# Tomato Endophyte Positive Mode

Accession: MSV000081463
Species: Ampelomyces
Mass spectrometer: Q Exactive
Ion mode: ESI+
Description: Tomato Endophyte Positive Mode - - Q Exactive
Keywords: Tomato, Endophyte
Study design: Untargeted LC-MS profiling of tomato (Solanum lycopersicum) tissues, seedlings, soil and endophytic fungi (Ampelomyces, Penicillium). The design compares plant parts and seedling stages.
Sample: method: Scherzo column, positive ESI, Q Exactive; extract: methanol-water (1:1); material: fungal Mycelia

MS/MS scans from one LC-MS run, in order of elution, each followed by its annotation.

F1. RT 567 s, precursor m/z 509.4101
70.065 3 C4H8N+
81.070 2 C6H9+
83.086 5 C6H11+
84.081 25 C5H10N+
86.096 45 C5H12N+
98.096 2 C6H12N+
107.085 2
119.085 2
124.112 3 C8H14N+
138.128 12 C9H16N+
145.101 3 C11H13+
155.154 50 C9H19N2+
160.112 2 C11H14N+
197.133 3 C15H17+
199.148 2 C15H19+
200.983 3
211.180 4 C12H23N2O+
246.210 2
254.190 3 C18H24N+
323.273 2 C24H35+
325.264 2
380.332 2 C27H42N+
407.334 3
448.396 2
465.420 16 C32H53N2+
481.413 2
491.398 7 C33H51N2O+
509.409 100 C33H53N2O2+ precursor
-> Composition C33H53N2O2+; not identified further. (p = 0.97)

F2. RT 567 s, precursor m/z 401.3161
70.065 7 C4H8N+
81.070 3
84.081 86 C5H10N+
86.096 23 C5H12N+
98.096 100 C6H12N+
115.123 38 C6H15N2+
123.042 3
123.117 3
195.137 5 C12H19O2+
383.309 5
401.317 42 C25H41N2O2+ precursor
-> C25H41N2O2+ fits the precursor and fragments; [M+H]+ of C25H40N2O2. Structure not assigned.

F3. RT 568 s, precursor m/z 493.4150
70.065 1 C4H8N+
81.070 1 C6H9+
83.086 1 C6H11+
84.081 4 C5H10N+
86.096 10 C5H12N+
95.085 1 C7H11+
98.097 1 C6H12N+
120.081 1 C8H10N+
124.112 2 C8H14N+
141.139 1 C8H17N2+
171.081 1 C12H11O+
176.143 1 C12H18N+
229.145 1
268.169 2 C18H22NO+
282.184 1
283.193 1
314.235 1 C20H30N2O+•
336.232 2 C23H30NO+
353.259 12 C23H33N2O+
368.282 4 C24H36N2O+•
408.326 4 C28H42NO+
475.404 1 C33H51N2+
476.388 3 C33H50NO+
478.391 1
493.415 100 C33H53N2O+ precursor
-> Likely formula C33H52N2O ([M+H]+, ion C33H53N2O+). (p = 0.78)

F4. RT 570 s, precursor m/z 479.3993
72.081 11 C4H10N+
81.070 1
83.085 1 C6H11+
84.081 3 C5H10N+
86.096 2 C5H12N+
96.081 1 C6H10N+
108.080 1
124.112 2 C8H14N+
136.076 1 C8H10NO+
141.139 1 C8H17N2+
162.128 1 C11H16N+
229.147 3 C15H19NO+•
251.179 1
252.188 1
268.169 8 C18H22NO+
283.193 11 C19H25NO+•
322.216 9 C22H28NO+
337.240 2 C23H31NO+•
339.242 5 C22H31N2O+
354.267 2 C23H34N2O+•
377.321 2 C28H41+
408.326 18 C28H42NO+
462.373 13 C32H48NO+
479.399 100 C32H51N2O+ precursor
-> Likely formula C32H50N2O ([M+H]+, ion C32H51N2O+). (p = 0.84)

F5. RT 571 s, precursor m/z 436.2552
72.081 100 C4H10N+
84.081 2
129.102 16 C6H13N2O+
136.076 44 C8H10NO+
148.076 3
157.097 8 C7H13N2O2+
171.149 8 C9H19N2O+
193.097 3
199.143 2
211.144 4 C11H19N2O2+
221.092 17 C11H13N2O3+
235.144 16 C13H19N2O2+
256.166 12 C12H22N3O3+
263.139 10 C14H19N2O3+
275.139 5 C15H19N2O3+
320.160 28 C16H22N3O4+
391.234 17 C20H31N4O4+
419.228 8 C21H31N4O5+
-> Likely formula C21H30N4O5 ([M+NH4]+, ion C21H34N5O5+). (p = 0.91).
Candidates for C21H30N4O5 [M+NH4]+, with the chance of each: CC(C)C1NC(=O)CNC(=O)C(Cc2ccc(O)cc2)NC(=O)C(C(C)C)NC1=O (in silico) 17%; CC(C)C1NC(=O)C(Cc2ccc(O)cc2)NC(=O)CNC(=O)C(C(C)C)NC1=O (in silico) 4%; something else 79%

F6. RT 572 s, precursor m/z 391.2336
72.081 96 C4H10N+
81.070 2
83.086 8 C6H11+
84.081 4
91.054 3
119.049 5 C8H7O+
126.128 13 C8H16N+
129.102 28 C6H13N2O+
136.076 100 C8H10NO+
148.076 13 C9H10NO+
149.023 2
157.097 6 C7H13N2O2+
171.149 3
183.149 3
190.123 9 C12H16NO+
193.097 5 C10H13N2O2+
211.144 4
221.092 18 C11H13N2O3+
235.144 36 C13H19N2O2+
247.144 15 C14H19N2O2+
263.139 10 C14H19N2O3+
275.139 10 C15H19N2O3+
289.191 7 C17H25N2O2+
292.165 5 C15H22N3O3+
320.160 8 C16H22N3O4+
-> Composition C20H31N4O4+; not identified further. (p = 0.97) Possibly an in-source product of F5.

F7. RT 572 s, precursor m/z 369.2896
70.065 4 C4H8N+
84.081 13 C5H10N+
86.097 39 C5H12N+
91.054 4 C7H7+
93.070 2 C7H9+
103.123 2 C5H15N2+
105.070 7 C8H9+
107.086 2 C8H11+
110.096 2 C7H12N+
119.049 34 C8H7O+
131.085 2 C10H11+
133.101 13 C10H13+
138.128 6 C9H16N+
145.101 2 C11H13+
155.086 3 C12H11+
171.080 8 C12H11O+
173.096 11 C12H13O+
227.143 2 C16H19O+
239.143 3 C17H19O+
239.180 2 C18H23+
249.163 2
267.174 10 C19H23O+
268.169 2 C18H22NO+
283.193 2
284.200 9 C19H26NO+
351.280 2 C24H35N2+
352.264 18 C24H34NO+
369.290 100 C24H37N2O+ precursor
-> Composition C24H37N2O+; not identified further. (p = 0.96)

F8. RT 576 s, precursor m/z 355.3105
72.081 3
79.054 4
81.070 7 C6H9+
84.081 4
86.096 11 C5H12N+
93.070 6 C7H9+
95.086 4 C7H11+
105.070 5 C8H9+
107.085 10 C8H11+
117.070 4 C9H9+
121.101 4 C9H13+
131.085 9 C10H11+
133.101 4 C10H13+
143.085 7 C11H11+
145.101 17 C11H13+
147.117 4 C11H15+
155.085 3
157.101 12 C12H13+
159.117 62 C12H15+
163.039 9
171.117 15 C13H15+
183.117 4 C14H15+
185.132 4
197.132 8 C15H17+
211.148 4 C16H19+
227.023 4
253.195 100 C19H25+
355.311 50 C24H39N2+ precursor
-> Tentative composition C24H39N2+. (p = 0.70)

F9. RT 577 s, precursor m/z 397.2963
70.065 4 C4H8N+
72.081 16 C4H10N+
81.070 3 C6H9+
84.081 2
86.097 3 C5H12N+
95.085 2
96.081 3 C6H10N+
97.076 7 C5H9N2+
105.070 3 C8H9+
109.101 2
114.103 62 C5H12N3+
119.049 7 C8H7O+
123.042 2
124.112 10 C8H14N+
133.101 3 C10H13+
147.117 3 C11H15+
171.080 3 C12H11O+
173.096 7 C12H13O+
209.079 2
267.173 2
306.221 3 C22H28N+
320.238 2
323.224 3 C20H27N4+
336.229 2
338.248 66 C23H32NO+
379.285 4 C24H35N4+
380.269 6 C24H34N3O+
397.296 100 C24H37N4O+ precursor
-> Likely formula C24H36N4O ([M+H]+, ion C24H37N4O+). (p = 0.79)

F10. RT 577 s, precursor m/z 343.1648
72.081 4 C4H10N+
81.070 3 C6H9+
84.081 3 C5H10N+
86.096 4 C5H12N+
114.103 6
123.043 2
142.159 3
151.040 3 C8H7O3+
160.076 2 C10H10NO+
179.034 4 C9H7O4+
182.060 2 C12H8NO+
188.070 3 C11H10NO2+
196.112 4 C14H14N+
200.071 3 C12H10NO2+
218.081 11 C12H12NO3+
224.108 4 C15H14NO+
239.094 7 C15H13NO2+•
240.102 10 C15H14NO2+
246.076 4 C13H12NO4+
254.117 11 C16H16NO2+
256.133 12 C16H18NO2+
265.133 3 C17H17N2O+
267.076 3
280.132 8 C18H18NO2+
283.143 4
297.160 3 C18H21N2O2+
325.154 7 C19H21N2O3+
343.166 100 C19H23N2O4+ precursor
-> Likely formula C19H22N2O4 ([M+H]+, ion C19H23N2O4+). (p = 0.82)

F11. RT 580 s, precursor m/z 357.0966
84.081 4
86.097 7
107.049 46 C7H7O+
119.049 4
121.028 35 C7H5O2+
131.049 40 C9H7O+
147.044 10 C9H7O2+
159.044 29 C10H7O2+
159.117 7
175.039 8 C10H7O3+
195.081 5 C14H11O+
203.034 37 C11H7O4+
207.080 12 C15H11O+
217.050 5
218.073 4
219.029 8 C11H7O5+
223.075 91 C15H11O2+
224.083 26 C15H12O2+•
225.091 6 C15H13O2+
234.068 7
235.075 41 C16H11O2+
251.070 100 C16H11O3+
252.079 14 C16H12O3+•
253.085 6
254.197 9
263.070 23 C17H11O3+
279.064 33 C17H11O4+
297.075 48
-> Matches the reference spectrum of Butyrolactone II. Formula C19H16O7, ion [M+H]+, structure COC(=O)C1(Cc2ccc(O)cc2)OC(=O)C(O)=C1c1ccc(O)cc1. Alternative with the same formula: COC(=O)C1(Cc2ccc(O)cc2)OC(=O)C(=O)C1c1ccc(O)cc1.

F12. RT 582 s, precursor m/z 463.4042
72.081 10 C4H10N+
81.070 1
83.086 1 C6H11+
84.081 1 C5H10N+
86.096 1 C5H12N+
96.081 1 C6H10N+
114.103 1
155.086 1 C12H11+
157.102 1
160.043 1
172.112 1 C12H14N+
183.117 1
195.116 1
209.133 1 C16H17+
213.151 2 C15H19N+•
235.149 1
252.174 5 C18H22N+
266.190 1 C19H24N+
267.198 10 C19H25N+•
306.221 7 C22H28N+
321.246 2 C23H31N+•
323.248 4 C22H31N2+
338.272 3 C23H34N2+•
377.313 1
392.331 15 C28H42N+
446.378 13 C32H48N+
448.383 2
463.405 100 C32H51N2+ precursor
-> Tentative composition C32H51N2+. (p = 0.76)

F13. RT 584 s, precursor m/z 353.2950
84.081 6 C5H10N+
86.096 19 C5H12N+
105.070 1 C8H9+
110.096 3 C7H12N+
130.065 3 C9H8N+
133.101 3 C10H13+
138.128 6 C9H16N+
148.076 1
155.154 2 C9H19N2+
156.044 2
157.101 3 C12H13+
158.060 8
169.101 1 C13H13+
172.076 3
172.112 1 C12H14N+
196.125 3 C15H16+•
200.107 2
202.050 5
211.148 16 C16H19+
214.123 6
240.102 10
251.179 3 C19H23+
252.174 3 C18H22N+
258.112 2
267.198 3 C19H25N+•
268.206 5 C19H26N+
336.268 4 C24H34N+
353.295 100 C24H37N2+ precursor
-> Composition C24H37N2+; not identified further. (p = 0.90)

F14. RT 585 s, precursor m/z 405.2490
72.081 71 C4H10N+
81.070 2
91.054 3
95.085 2
98.096 26 C6H12N+
100.076 4 C5H10NO+
119.049 3
126.128 9 C8H16N+
136.076 100 C8H10NO+
143.118 22 C7H15N2O+
162.091 16 C10H12NO+
171.113 12 C8H15N2O2+
171.149 7 C9H19N2O+
190.123 12 C12H16NO+
197.165 12 C11H21N2O+
207.113 27 C11H15N2O2+
225.160 8 C12H21N2O2+
235.108 32 C12H15N2O3+
235.144 28 C13H19N2O2+
261.159 17 C15H21N2O2+
263.139 24 C14H19N2O3+
289.154 16 C16H21N2O3+
289.190 6 C17H25N2O2+
306.181 2
317.185 2
329.117 4
334.176 8 C17H24N3O4+
388.223 3
-> Tentative composition C21H33N4O4+. (p = 0.68)

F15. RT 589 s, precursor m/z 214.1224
130.065 17 C9H8N+
148.075 5 C9H10NO+
149.940 2
158.060 100 C10H8NO+
172.076 14 C11H10NO+
176.070 5
186.128 2
214.123 71 C14H16NO+ precursor
-> Composition C14H16NO+; not identified further. (p = 0.92)

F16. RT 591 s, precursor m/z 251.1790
79.054 2 C6H7+
81.070 12 C6H9+
91.054 2 C7H7+
93.070 3 C7H9+
95.086 2 C7H11+
105.070 4 C8H9+
107.086 2 C8H11+
117.070 2 C9H9+
121.101 2 C9H13+
123.081 2
131.086 2 C10H11+
133.101 3 C10H13+
145.101 3 C11H13+
155.085 8 C12H11+
157.101 14 C12H13+
165.070 2 C13H9+
169.101 3 C13H13+
171.117 4 C13H15+
180.093 2
181.101 6 C14H13+
183.117 10 C14H15+
195.117 37 C15H15+
196.125 3
209.133 16 C16H17+
221.133 2 C17H17+
223.149 4 C17H19+
236.156 5 C18H20+•
251.179 100 C19H23+ precursor
-> Composition C19H23+; not identified further. (p = 0.99)

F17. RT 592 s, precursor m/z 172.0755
91.054 5 C7H7+
115.054 11 C9H7+
117.070 5 C9H9+
128.049 4
129.057 5
142.065 10 C10H8N+
143.073 32 C10H9N+•
144.081 100 C10H10N+
146.060 2
148.977 2
160.076 10
172.076 86 C11H10NO+ precursor
-> Composition C11H10NO+; not identified further. (p = 1.00)

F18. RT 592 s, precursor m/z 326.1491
130.065 30 C9H8N+
142.065 18 C10H8N+
143.073 3
158.060 7 C10H8NO+
160.076 8 C10H10NO+
172.112 2
198.128 100 C14H16N+
200.107 14 C13H14NO+
227.082 3
238.061 4 C13H8N3O2+
242.056 3
257.079 3
258.123 7 C14H16N3O2+
270.087 3
270.123 10 C15H16N3O2+
294.124 3
326.150 6 C18H20N3O3+ precursor
-> Likely formula C18H19N3O3 ([M+H]+, ion C18H20N3O3+). (p = 0.95)

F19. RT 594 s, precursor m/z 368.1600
127.050 8 C5H7N2O2+
158.060 55 C10H8NO+
170.060 12 C11H8NO+
172.112 15 C12H14N+
183.055 11 C11H7N2O+
185.084 11 C12H11NO+•
195.055 25 C12H7N2O+
200.107 100 C13H14NO+
212.107 11 C14H14NO+
227.084 10
228.070 10
238.060 13 C13H8N3O2+
239.118 13 C15H15N2O+
246.076 12 C13H12NO4+
266.092 23 C15H12N3O2+
281.127 10 C17H17N2O2+
283.144 17 C17H19N2O2+
284.128 30 C17H18NO3+
294.088 16 C16H12N3O3+
298.155 8 C17H20N3O2+
308.138 12
322.155 11 C19H20N3O2+
325.155 16 C19H21N2O3+
326.150 25 C18H20N3O3+
336.135 14 C19H18N3O3+
350.150 31 C20H20N3O3+
351.158 25 C20H21N3O3+•
368.163 10 C20H22N3O4+ precursor
-> Composition C20H22N3O4+; not identified further. (p = 0.95)

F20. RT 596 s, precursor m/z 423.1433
107.049 3
121.028 11 C7H5O2+
131.049 22 C9H7O+
145.065 4 C10H9O+
145.101 8 C11H13+
147.044 5 C9H7O2+
155.085 39 C12H11+
158.073 14 C11H10O+•
159.044 6 C10H7O2+
159.081 3
171.080 3
173.096 100 C12H13O+
175.039 6 C10H7O3+
187.075 5 C12H11O2+
203.034 15 C11H7O4+
219.029 3
286.099 3
289.122 6 C20H17O2+
301.121 5 C21H17O2+
303.101 3
317.117 12 C21H17O3+
319.132 3
329.117 11 C22H17O3+
335.127 6 C21H19O4+
345.112 8 C22H17O4+
347.128 3
363.123 9 C22H19O5+
391.118 3
-> Likely formula C24H22O7 ([M+H]+, ion C24H23O7+). (p = 0.92).
Candidates, with the chance of each: Aspernolide E, COC(=O)C1(Cc2ccc3c(c2)C=CC(C)(C)O3)OC(=O)C(O)=C1c1ccc(O)cc1 as [M+H]+ 13%; Butyrolactone III, COC(=O)C1(Cc2ccc(O)c(CC3OC3(C)C)c2)OC(=O)C(O)=C1c1ccc(O)cc1 as [M+H-H2O]+ 4%; something else 83%

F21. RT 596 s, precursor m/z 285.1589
115.054 3
130.065 18 C9H8N+
142.065 14 C10H8N+
157.053 6
157.076 6 C10H9N2+
158.060 24 C10H8NO+
160.076 9 C10H10NO+
169.076 8 C11H9N2+
170.060 100 C11H8NO+
184.112 6 C13H14N+
185.071 10 C11H9N2O+
197.071 19 C12H9N2O+
197.120 3
198.128 40 C14H16N+
200.071 15 C12H10NO2+
201.101 3
208.112 3
212.070 16 C13H10NO2+
217.097 19 C12H13N2O2+
225.115 8
225.139 6 C15H17N2+
226.123 55 C15H16NO+
229.079 3
229.098 8 C13H13N2O2+
236.107 6 C16H14NO+
253.134 12 C16H17N2O+
268.133 21 C17H18NO2+
285.161 19 C17H21N2O2+ precursor
-> Tentative composition C17H21N2O2+. (p = 0.69)

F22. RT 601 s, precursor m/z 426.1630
150.040 41 C4H8NO5+
163.039 4
167.043 20 C5H8N2NaO3+
173.096 2
214.122 4
236.104 4
245.153 2
254.211 3
264.098 3
282.110 48
323.136 100 C17H20N2NaO3+
324.121 7 C17H19NNaO4+
349.153 13 C19H22N2NaO3+
365.147 8 C19H22N2NaO4+
408.153 35 C20H23N3NaO5+
409.312 4
426.164 40 C20H25N3NaO6+ precursor
-> Likely formula C20H25N3O6 ([M+Na]+, ion C20H25N3NaO6+). (p = 0.98)
